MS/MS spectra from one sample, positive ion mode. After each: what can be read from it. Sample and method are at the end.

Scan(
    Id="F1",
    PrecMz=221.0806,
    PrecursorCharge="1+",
    ms2=[(149.0597, 79, "C9H9O2+ (C3H4O2 lost)"), (150.0656, 25), (163.0381, 20), (177.0545, 218, "C10H9O3+ (C2H4O lost)"), (178.0617, 398, "C10H10O3+•"), (179.0662, 27), (188.0484, 59), (205.0494, 100, "C11H9O4+ (CH4 lost)"), (206.0571, 1000, "C11H10O4+•"), (207.0609, 84), (221.0810, 919, "C12H13O4+ (precursor)")]
)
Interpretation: Tentative: Eugenitin (C12H12O4, [M+H]+), COc1cc2oc(C)cc(=O)c2c(O)c1C, or a close isomer. Class: Organoheterocyclic compounds > Benzopyrans. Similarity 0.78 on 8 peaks. Retention time: 4.7 min.

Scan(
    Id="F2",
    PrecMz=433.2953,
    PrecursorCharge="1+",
    ms2=[(93.0692, 304, "C7H9+"), (95.0851, 418, "C7H11+"), (105.0695, 411, "C8H9+"), (107.0847, 586, "C8H11+"), (109.0647, 179, "C7H9O+"), (109.1007, 248, "C8H13+"), (119.0852, 831, "C9H11+"), (121.1004, 531, "C9H13+"), (131.0851, 249, "C10H11+"), (133.1008, 897, "C10H13+"), (135.1163, 434, "C10H15+"), (143.0847, 209, "C11H11+"), (145.1008, 586, "C11H13+"), (147.1160, 738, "C11H15+"), (149.1318, 288, "C11H17+"), (151.1473, 243, "C11H19+"), (157.0999, 397, "C12H13+"), (159.1163, 848, "C12H15+"), (160.1212, 168), (161.0950, 181, "C11H13O+"), (161.1319, 642, "C12H17+"), (163.1476, 244, "C12H19+"), (171.1163, 543, "C13H15+"), (173.1321, 444, "C13H17+"), (175.1479, 1000, "C13H19+"), (176.1522, 207), (177.1621, 181), (185.1324, 445, "C14H17+"), (187.1468, 295, "C14H19+"), (189.1267, 175, "C13H17O+"), (197.1322, 213, "C15H17+"), (201.1637, 216, "C15H21+"), (217.1961, 198), (231.2103, 229, "C17H27+"), (241.1945, 236, "C18H25+ (C8H16O5 lost)"), (259.2051, 193, "C18H27O+ (C8H14O4 lost)")]
)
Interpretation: Ion formula C26H41O5+; adduct and structure open. Estimated probability 1.00. Retention time: 4.4 min.

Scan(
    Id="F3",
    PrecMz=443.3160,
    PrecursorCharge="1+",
    ms2=[(93.0695, 232, "C7H9+"), (95.0854, 377, "C7H11+"), (105.0693, 303, "C8H9+"), (107.0850, 666, "C8H11+"), (109.1011, 328, "C8H13+"), (119.0851, 700, "C9H11+"), (121.1007, 612, "C9H13+"), (131.0849, 290, "C10H11+"), (133.1006, 1000, "C10H13+"), (135.1167, 352, "C10H15+"), (143.0847, 237, "C11H11+"), (145.1004, 729, "C11H13+"), (147.1161, 633, "C11H15+"), (157.1003, 680, "C12H13+"), (159.1169, 988, "C12H15+"), (161.1319, 507, "C12H17+"), (163.1468, 217, "C12H19+"), (171.1165, 655, "C13H15+"), (173.1324, 826, "C13H17+"), (175.1487, 265), (177.1639, 226, "C13H21+"), (183.1161, 274, "C14H15+"), (185.1325, 508, "C14H17+"), (187.1486, 374), (189.1644, 422), (197.1328, 311, "C15H17+"), (199.1480, 542, "C15H19+"), (201.1628, 338, "C15H21+"), (203.1792, 548, "C15H23+"), (211.1485, 236), (213.1640, 341, "C16H21+"), (225.1627, 209, "C17H21+"), (229.1957, 291), (269.2274, 522), (270.2326, 279, "C20H30+•"), (443.3167, 262, "C28H43O4+ (precursor)")]
)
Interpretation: Ion formula C28H43O4+; adduct and structure open. Estimated probability 1.00. Retention time: 4.2 min.

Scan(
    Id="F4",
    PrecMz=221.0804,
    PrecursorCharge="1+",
    ms2=[(132.0579, 23), (149.0597, 60, "C9H9O2+ (C3H4O2 lost)"), (150.0673, 35), (160.0530, 22), (164.0459, 25), (177.0544, 271, "C10H9O3+ (C2H4O lost)"), (178.0616, 315, "C10H10O3+•"), (179.0661, 42), (188.0456, 49), (205.0490, 80, "C11H9O4+ (CH4 lost)"), (206.0570, 1000, "C11H10O4+•"), (207.0616, 63), (221.0801, 897, "C12H13O4+ (precursor)")]
)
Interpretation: Level 3: C12H12O4 | [M+H]+ | Eugenitin or isomer | COc1cc2oc(C)cc(=O)c2c(O)c1C. Class: Benzopyrans. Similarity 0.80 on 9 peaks. Retention time: 4.5 min.

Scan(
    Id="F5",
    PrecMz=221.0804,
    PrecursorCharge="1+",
    ms2=[(132.0533, 22), (149.0589, 57, "C9H9O2+ (C3H4O2 lost)"), (150.0666, 29), (160.0521, 31), (161.0572, 26), (164.0470, 33), (177.0547, 283, "C10H9O3+ (C2H4O lost)"), (178.0616, 354, "C10H10O3+•"), (179.0649, 45), (188.0468, 60), (205.0481, 70, "C11H9O4+ (CH4 lost)"), (206.0575, 1000, "C11H10O4+•"), (207.0607, 84), (221.0809, 927, "C12H13O4+ (precursor)")]
)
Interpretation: [M+H]+ of C12H12O4. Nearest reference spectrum Eugenitin, COc1cc2oc(C)cc(=O)c2c(O)c1C; the fit is partial, so an isomer is as likely. Belongs to Organoheterocyclic compounds / Benzopyrans. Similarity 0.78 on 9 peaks. Retention time: 4.6 min.

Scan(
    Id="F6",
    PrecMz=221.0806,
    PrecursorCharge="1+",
    ms2=[(149.0595, 66, "C9H9O2+ (C3H4O2 lost)"), (150.0670, 42), (160.0520, 40), (163.0395, 28), (164.0466, 22), (177.0545, 339, "C10H9O3+ (C2H4O lost)"), (178.0619, 397, "C10H10O3+•"), (179.0646, 24), (188.0455, 55), (205.0497, 109, "C11H9O4+ (CH4 lost)"), (206.0574, 1000, "C11H10O4+•"), (207.0589, 58), (221.0808, 1000, "C12H13O4+ (precursor)")]
)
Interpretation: C12H12O4, [M+H]+: Eugenitin or an isomer (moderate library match). COc1cc2oc(C)cc(=O)c2c(O)c1C. Compound class: Organoheterocyclic compounds / Benzopyrans. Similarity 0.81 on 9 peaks. Retention time: 4.5 min.

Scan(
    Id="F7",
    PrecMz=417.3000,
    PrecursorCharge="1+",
    ms2=[(93.0693, 305, "C7H9+"), (95.0491, 477, "C6H7O+"), (95.0847, 356, "C7H11+"), (105.0694, 512, "C8H9+"), (107.0855, 955, "C8H11+"), (109.1010, 454, "C8H13+"), (119.0850, 966, "C9H11+"), (121.1006, 803, "C9H13+"), (123.1160, 557, "C9H15+"), (131.0847, 306, "C10H11+"), (133.1006, 885, "C10H13+"), (135.0795, 325, "C9H11O+"), (135.1159, 672, "C10H15+"), (143.0847, 317, "C11H11+"), (145.1010, 948, "C11H13+"), (147.0806, 336, "C10H11O+"), (147.1162, 898, "C11H15+"), (149.1309, 329), (157.1008, 505, "C12H13+"), (159.1161, 1000, "C12H15+"), (161.0956, 243, "C11H13O+"), (161.1315, 633, "C12H17+"), (171.1161, 729, "C13H15+"), (173.1320, 840, "C13H17+"), (174.1367, 230), (175.1481, 320, "C13H19+"), (183.1155, 233, "C14H15+"), (185.1322, 444, "C14H17+"), (187.1480, 513, "C14H19+"), (197.1318, 229, "C15H17+"), (203.1797, 290, "C15H23+"), (211.0958, 402), (213.1634, 265), (217.1952, 379), (319.1905, 264), (417.3000, 655, "C26H41O4+ (precursor)")]
)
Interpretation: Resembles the [M+H]+ spectrum of Orbifomitellic acid (CC(C)=CCCC(C)C1CCC2(C)C3=C(CCC12C)C1(C)CCC(O)C(C)(C(=O)O)C1CC3=O, m/z 471.3469); the precursor differs by -C4H6. Likely C26H40O4, observed as [M+H]+. Treat the relationship as a lead only. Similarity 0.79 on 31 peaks. Retention time: 4.7 min.

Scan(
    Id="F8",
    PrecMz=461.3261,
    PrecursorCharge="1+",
    ms2=[(93.0676, 111), (95.0852, 229, "C7H11+"), (97.0638, 130, "C6H9O+"), (105.0699, 285, "C8H9+"), (107.0852, 396, "C8H11+"), (109.0641, 172, "C7H9O+"), (109.1000, 144, "C8H13+"), (119.0849, 477, "C9H11+"), (121.1009, 447, "C9H13+"), (123.0802, 137), (123.1155, 189, "C9H15+"), (131.0854, 151, "C10H11+"), (133.1006, 1000, "C10H13+"), (135.1166, 218, "C10H15+"), (141.1279, 307), (145.1006, 463, "C11H13+"), (147.1165, 393, "C11H15+"), (149.1328, 122, "C11H17+"), (153.0907, 122, "C9H13O2+"), (157.0995, 335), (159.1162, 502, "C12H15+"), (161.1327, 229, "C12H17+"), (163.1474, 144, "C12H19+"), (171.1171, 237, "C13H15+"), (173.1332, 176), (175.1468, 282, "C13H19+"), (185.1325, 180, "C14H17+"), (187.1473, 232, "C14H19+"), (189.1626, 220, "C14H21+"), (197.1328, 163, "C15H17+"), (199.1485, 149), (203.1800, 362), (211.1473, 171, "C16H19+"), (213.1643, 114), (259.2405, 152, "C19H31+"), (269.2275, 152)]
)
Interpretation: Ion formula C28H45O5+; adduct and structure open. Estimated probability 0.97. Retention time: 4.3 min.

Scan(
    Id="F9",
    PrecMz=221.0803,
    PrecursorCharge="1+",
    ms2=[(149.0596, 58, "C9H9O2+ (C3H4O2 lost)"), (150.0653, 31), (163.0395, 27), (177.0542, 260, "C10H9O3+ (C2H4O lost)"), (178.0619, 358, "C10H10O3+•"), (188.0449, 54), (205.0484, 69, "C11H9O4+ (CH4 lost)"), (206.0574, 1000, "C11H10O4+•"), (207.0611, 109), (221.0809, 917, "C12H13O4+ (precursor)")]
)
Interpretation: C12H12O4, [M+H]+: Eugenitin or an isomer (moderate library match). c1(O)c(C)c(OC)cc2oc(C)cc(=O)c12. Compound class: Organoheterocyclic compounds > Benzopyrans. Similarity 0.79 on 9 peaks. Retention time: 4.6 min.

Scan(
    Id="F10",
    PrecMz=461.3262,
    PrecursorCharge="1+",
    ms2=[(93.0680, 176), (95.0493, 404, "C6H7O+"), (95.0856, 341, "C7H11+"), (105.0694, 274, "C8H9+"), (107.0847, 401, "C8H11+"), (109.1001, 329, "C8H13+"), (119.0848, 622, "C9H11+"), (121.0633, 175), (121.1003, 531, "C9H13+"), (123.0801, 187), (123.1150, 230), (127.0387, 170, "C6H7O3+"), (131.0838, 270), (133.1001, 1000, "C10H13+"), (135.0806, 180, "C9H11O+"), (135.1165, 321, "C10H15+"), (137.0949, 187, "C9H13O+"), (145.1015, 526, "C11H13+"), (147.1167, 598, "C11H15+"), (149.0957, 210, "C10H13O+"), (149.1313, 235, "C11H17+"), (157.1008, 339, "C12H13+"), (159.1161, 714, "C12H15+"), (161.1320, 222, "C12H17+"), (171.1161, 317, "C13H15+"), (173.1324, 357, "C13H17+"), (177.1622, 247, "C13H21+"), (185.1338, 173), (187.1481, 230, "C14H19+"), (197.1328, 247), (199.1490, 238), (201.1664, 195), (203.1799, 475), (269.1338, 172), (373.2710, 306, "C24H37O3+ (C4H8O2 lost)"), (403.2820, 347, "C25H39O4+ (C3H6O lost)")]
)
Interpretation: Ion formula C28H45O5+; adduct and structure open. Estimated probability 0.97. Retention time: 4.1 min.

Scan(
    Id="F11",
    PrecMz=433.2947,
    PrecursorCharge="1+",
    ms2=[(93.0694, 306, "C7H9+"), (95.0488, 301, "C6H7O+"), (95.0851, 387, "C7H11+"), (105.0694, 386, "C8H9+"), (107.0851, 780, "C8H11+"), (109.1005, 314, "C8H13+"), (119.0848, 716, "C9H11+"), (121.1008, 549, "C9H13+"), (131.0846, 405, "C10H11+"), (133.1008, 806, "C10H13+"), (135.0801, 245, "C9H11O+"), (135.1168, 369, "C10H15+"), (143.0851, 227, "C11H11+"), (145.1006, 1000, "C11H13+"), (146.1059, 200), (147.0803, 224, "C10H11O+"), (147.1162, 437, "C11H15+"), (149.1325, 350, "C11H17+"), (155.1433, 246, "C10H19O+"), (157.1006, 494, "C12H13+"), (159.1168, 800, "C12H15+"), (161.0955, 193, "C11H13O+"), (161.1315, 262, "C12H17+"), (171.1163, 612, "C13H15+"), (173.1320, 639, "C13H17+"), (175.1489, 204), (183.1169, 215, "C14H15+"), (185.1325, 351, "C14H17+"), (187.1473, 185, "C14H19+"), (197.1328, 291, "C15H17+"), (199.1489, 202), (211.0969, 248), (211.1478, 250, "C16H19+"), (215.1785, 250, "C16H23+"), (415.2840, 223, "C26H39O4+ (H2O lost)"), (433.2949, 215, "C26H41O5+ (precursor)")]
)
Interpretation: Ion formula C26H41O5+; adduct and structure open. Estimated probability 1.00. Retention time: 4.0 min.

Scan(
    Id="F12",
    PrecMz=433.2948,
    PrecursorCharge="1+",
    ms2=[(81.0704, 160, "C6H9+"), (93.0684, 221), (95.0487, 292, "C6H7O+"), (95.0851, 460, "C7H11+"), (99.0445, 169, "C5H7O2+"), (105.0694, 421, "C8H9+"), (107.0851, 673, "C8H11+"), (109.1003, 475, "C8H13+"), (119.0848, 566, "C9H11+"), (121.1006, 635, "C9H13+"), (123.0787, 207), (123.1171, 263, "C9H15+"), (131.0854, 260, "C10H11+"), (133.1006, 752, "C10H13+"), (135.0801, 186, "C9H11O+"), (135.1164, 299, "C10H15+"), (137.1320, 174, "C10H17+"), (143.0858, 337, "C11H11+"), (145.1014, 1000, "C11H13+"), (147.1158, 504, "C11H15+"), (149.0954, 215, "C10H13O+"), (149.1312, 262, "C11H17+"), (157.1002, 548, "C12H13+"), (159.1163, 877, "C12H15+"), (161.1323, 241, "C12H17+"), (171.1158, 411, "C13H15+"), (173.1327, 483, "C13H17+"), (175.1490, 254), (183.1155, 198, "C14H15+"), (185.1301, 209), (187.1470, 357, "C14H19+"), (197.1328, 190), (199.1471, 157, "C15H19+"), (211.0973, 162), (213.1620, 168), (215.1806, 181)]
)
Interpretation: Ion formula C26H41O5+; adduct and structure open. Estimated probability 1.00. Retention time: 4.0 min.

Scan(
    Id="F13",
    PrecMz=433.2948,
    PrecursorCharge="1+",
    ms2=[(93.0695, 286, "C7H9+"), (95.0476, 208), (95.0845, 350, "C7H11+"), (97.0654, 255, "C6H9O+"), (105.0703, 410, "C8H9+"), (107.0852, 707, "C8H11+"), (109.1011, 466, "C8H13+"), (117.0686, 187, "C9H9+"), (119.0849, 586, "C9H11+"), (121.1012, 572, "C9H13+"), (123.1160, 245, "C9H15+"), (131.0869, 269), (133.0643, 226, "C9H9O+"), (133.1006, 838, "C10H13+"), (135.1166, 863, "C10H15+"), (143.0832, 226), (145.1008, 809, "C11H13+"), (147.1151, 553), (149.1315, 394, "C11H17+"), (157.1016, 182, "C12H13+"), (159.1167, 1000, "C12H15+"), (160.1201, 176), (161.1317, 349, "C12H17+"), (163.1110, 288, "C11H15O+"), (171.1161, 325, "C13H15+"), (173.1317, 749, "C13H17+"), (175.1472, 287, "C13H19+"), (177.0887, 307), (183.1146, 189), (185.1311, 177, "C14H17+"), (187.1478, 501, "C14H19+"), (189.1646, 515), (201.1639, 259, "C15H21+"), (215.1786, 410, "C16H23+"), (233.1887, 289, "C16H25O+"), (415.2838, 200, "C26H39O4+ (H2O lost)")]
)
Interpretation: Ion formula C26H41O5+; adduct and structure open. Estimated probability 1.00. Retention time: 4.5 min.

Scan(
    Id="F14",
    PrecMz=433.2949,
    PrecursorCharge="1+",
    ms2=[(93.0691, 307, "C7H9+"), (95.0488, 352, "C6H7O+"), (95.0855, 305, "C7H11+"), (105.0695, 321, "C8H9+"), (107.0851, 641, "C8H11+"), (109.1008, 232, "C8H13+"), (119.0849, 472, "C9H11+"), (121.1010, 419, "C9H13+"), (123.1170, 121, "C9H15+"), (131.0850, 236, "C10H11+"), (133.1008, 509, "C10H13+"), (135.0799, 229, "C9H11O+"), (135.1168, 190, "C10H15+"), (143.0842, 135, "C11H11+"), (145.1004, 1000, "C11H13+"), (146.1052, 121), (147.0800, 160, "C10H11O+"), (147.1169, 242, "C11H15+"), (149.1322, 596, "C11H17+"), (157.1011, 317, "C12H13+"), (159.1162, 574, "C12H15+"), (160.1208, 100), (161.0965, 109, "C11H13O+"), (161.1317, 214, "C12H17+"), (163.1119, 136, "C11H15O+"), (171.1160, 346, "C13H15+"), (173.1325, 379, "C13H17+"), (183.1159, 142, "C14H15+"), (185.1329, 206), (187.1481, 120, "C14H19+"), (197.1320, 103, "C15H17+"), (199.1484, 135, "C15H19+"), (203.1796, 99, "C15H23+"), (211.0974, 113), (215.1784, 229, "C16H23+"), (233.1898, 164, "C16H25O+")]
)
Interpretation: Ion formula C26H41O5+; adduct and structure open. Estimated probability 1.00. Retention time: 4.2 min.

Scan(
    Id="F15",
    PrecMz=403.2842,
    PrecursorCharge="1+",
    ms2=[(81.0688, 174, "C6H9+"), (93.0694, 336, "C7H9+"), (95.0480, 379), (95.0855, 496, "C7H11+"), (105.0690, 534, "C8H9+"), (107.0848, 643, "C8H11+"), (109.1001, 366, "C8H13+"), (119.0494, 397), (119.0846, 721, "C9H11+"), (121.1010, 503, "C9H13+"), (123.0801, 251), (123.1154, 192, "C9H15+"), (131.0852, 226, "C10H11+"), (133.1003, 1000, "C10H13+"), (135.0811, 324), (135.1168, 449, "C10H15+"), (145.1011, 539, "C11H13+"), (147.1172, 596, "C11H15+"), (157.1009, 369, "C12H13+"), (159.1175, 545), (160.1225, 200), (161.1331, 342), (165.0521, 205), (171.1185, 314), (173.1315, 499, "C13H17+"), (174.1366, 220), (175.1482, 207, "C13H19+"), (185.1306, 212), (187.1477, 218, "C14H19+"), (189.1632, 254, "C14H21+"), (199.1467, 223, "C15H19+"), (201.1640, 195, "C15H21+"), (203.1788, 593, "C15H23+"), (213.1646, 190), (229.1944, 219), (403.2839, 301, "C25H39O4+ (precursor)")]
)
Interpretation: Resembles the [M+H-H2O]+ spectrum of Asiatic Acid (CC1CCC2(C(=O)O)CCC3(C)C(=CCC4C5(C)CC(O)C(O)C(C)(CO)C5CCC43C)C2C1C, m/z 471.3469); the precursor differs by -C5H8. Ion formula C25H39O4+. The scaffold is a hypothesis. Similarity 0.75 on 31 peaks. Retention time: 4.2 min.

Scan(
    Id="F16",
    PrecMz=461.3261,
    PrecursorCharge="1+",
    ms2=[(81.0699, 67, "C6H9+"), (91.0542, 63, "C7H7+"), (93.0695, 147, "C7H9+"), (95.0851, 158, "C7H11+"), (105.0695, 199, "C8H9+"), (107.0852, 215, "C8H11+"), (109.1005, 114, "C8H13+"), (111.0799, 92, "C7H11O+"), (119.0851, 345, "C9H11+"), (121.1012, 213, "C9H13+"), (123.1165, 118, "C9H15+"), (131.0846, 101, "C10H11+"), (133.1009, 1000, "C10H13+"), (134.1040, 115), (135.1160, 126, "C10H15+"), (141.1269, 282, "C9H17O+"), (145.1008, 173, "C11H13+"), (147.1167, 293, "C11H15+"), (149.1313, 57, "C11H17+"), (157.1006, 127, "C12H13+"), (159.1164, 308, "C12H15+"), (161.1321, 150, "C12H17+"), (163.1478, 144, "C12H19+"), (171.1168, 86, "C13H15+"), (173.1321, 142, "C13H17+"), (175.1480, 121, "C13H19+"), (185.1322, 101, "C14H17+"), (187.1477, 93, "C14H19+"), (189.1637, 156, "C14H21+"), (199.1479, 110, "C15H19+"), (203.1792, 270, "C15H23+"), (221.1909, 65), (245.2259, 63, "C18H29+"), (259.2424, 169), (269.2267, 102), (287.2365, 88, "C20H31O+ (C8H14O4 lost)")]
)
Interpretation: Ion formula C28H45O5+; adduct and structure open. Estimated probability 0.97. Retention time: 4.3 min.

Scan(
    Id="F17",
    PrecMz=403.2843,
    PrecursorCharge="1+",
    ms2=[(81.0700, 163, "C6H9+"), (93.0695, 295, "C7H9+"), (95.0490, 420, "C6H7O+"), (95.0855, 421, "C7H11+"), (105.0696, 315, "C8H9+"), (107.0851, 780, "C8H11+"), (109.1009, 412, "C8H13+"), (119.0851, 705, "C9H11+"), (121.1006, 471, "C9H13+"), (123.1158, 140, "C9H15+"), (131.0847, 245, "C10H11+"), (133.1006, 1000, "C10H13+"), (134.1055, 147), (135.0803, 314, "C9H11O+"), (135.1163, 455, "C10H15+"), (143.0851, 196, "C11H11+"), (145.1003, 590, "C11H13+"), (147.0801, 157, "C10H11O+"), (147.1165, 415, "C11H15+"), (149.1323, 183, "C11H17+"), (157.1005, 301, "C12H13+"), (159.1164, 699, "C12H15+"), (161.1315, 211, "C12H17+"), (163.1477, 181), (171.0659, 164), (171.1164, 333, "C13H15+"), (173.1325, 528, "C13H17+"), (175.1475, 215, "C13H19+"), (185.1312, 168, "C14H17+"), (187.1482, 182, "C14H19+"), (189.1634, 257, "C14H21+"), (199.1474, 188, "C15H19+"), (203.1793, 357), (211.0968, 202), (229.1940, 148), (403.2842, 248, "C25H39O4+ (precursor)")]
)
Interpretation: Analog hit: [12-hydroxy-6-(hydroxymethyl)-10-methyl-2-(4-methylpent-3-enyl)dodeca-2,6,10-trienyl] acetate | CC(=O)OCC(=CCCC(=CCCC(C)=CCO)CO)CCC=C(C)C | [M+H-H2O]+ | delta +56.0262 | +C3H4O. Ion formula C25H39O4+. The scaffold is a hypothesis. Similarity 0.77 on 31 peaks. Retention time: 4.0 min.

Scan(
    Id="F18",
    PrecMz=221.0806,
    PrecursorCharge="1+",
    ms2=[(149.0593, 80, "C9H9O2+ (C3H4O2 lost)"), (150.0669, 44), (177.0541, 227, "C10H9O3+ (C2H4O lost)"), (178.0617, 354, "C10H10O3+•"), (179.0646, 33), (188.0466, 58), (205.0491, 118, "C11H9O4+ (CH4 lost)"), (206.0572, 1000, "C11H10O4+•"), (207.0599, 78), (221.0809, 866, "C12H13O4+ (precursor)")]
)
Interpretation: [M+H]+ of C12H12O4. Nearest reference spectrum Eugenitin, O=c1cc(C)oc2cc(OC)c(C)c(O)c12; the fit is partial, so an isomer is as likely. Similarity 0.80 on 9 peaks. Retention time: 4.7 min.

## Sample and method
Sample origin: Acrophialophora levis
Acquired on: impact HD
Preparation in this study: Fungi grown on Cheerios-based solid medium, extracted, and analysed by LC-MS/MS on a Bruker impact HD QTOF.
Material: fungal culture extract
Medium: Cheerios-based medium
Title: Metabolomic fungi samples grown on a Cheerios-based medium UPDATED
